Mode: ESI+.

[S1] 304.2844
{"peaks": [[304.284, 100, "C17H38NO3+ (precursor)"], [281.935, 6], [195.970, 2], [193.003, 4], [146.118, 30, "C7H16NO2+"], [118.086, 29, "C5H12NO2+"], [102.092, 6, "C5H12NO+"], [91.054, 4, "C7H7+"], [74.060, 2, "C3H8NO+"], [58.065, 2, "C3H8N+"]]}
ID: Likely formula C17H37NO3 ([M+H]+, ion C17H38NO3+). Retention 13.2 min.
Possible structures for C17H37NO3 [M+H]+ (probability): 19% 2-[3-decoxypropyl(2-hydroxyethyl)amino]ethanol, CCCCCCCCCCOCCCN(CCO)CCO; 9% 2-[2-hydroxyethyl-[3-(8-methylnonoxy)propyl]amino]ethanol, CC(C)CCCCCCCOCCCN(CCO)CCO; 72% not listed

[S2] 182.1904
{"peaks": [[182.190, 100, "C12H24N+ (precursor)"], [100.112, 17, "C6H14N+"], [83.086, 11, "C6H11+"], [55.055, 3, "C4H7+"]]}
ID: The ion is C12H24N+. Retention 13.5 min.

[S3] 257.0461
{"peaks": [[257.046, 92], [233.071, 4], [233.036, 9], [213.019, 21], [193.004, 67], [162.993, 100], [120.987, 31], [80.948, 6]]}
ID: No annotation. Retention 13.7 min.

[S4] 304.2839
{"peaks": [[304.283, 100, "C17H38NO3+ (precursor)"], [281.935, 3], [212.237, 3, "C14H30N+"], [193.003, 2], [146.118, 29, "C7H16NO2+"], [118.086, 28, "C5H12NO2+"], [102.091, 7, "C5H12NO+"], [91.054, 6, "C7H7+"], [90.976, 2], [58.066, 3, "C3H8N+"]]}
ID: Likely formula C17H37NO3 ([M+H]+, ion C17H38NO3+). Retention 13.7 min.
Possible structures for C17H37NO3 [M+H]+ (probability): 19% 2-[3-decoxypropyl(2-hydroxyethyl)amino]ethanol, CCCCCCCCCCOCCCN(CCO)CCO; 9% 2-[2-hydroxyethyl-[3-(8-methylnonoxy)propyl]amino]ethanol, CC(C)CCCCCCCOCCCN(CCO)CCO; 72% not listed

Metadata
MS platform: Q Exactive
Study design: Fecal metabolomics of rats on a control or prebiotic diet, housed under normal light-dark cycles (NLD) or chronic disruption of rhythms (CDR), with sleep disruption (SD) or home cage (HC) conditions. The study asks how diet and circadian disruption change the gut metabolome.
Run type: blank
Data set: ONR Primary - Rat - fecal
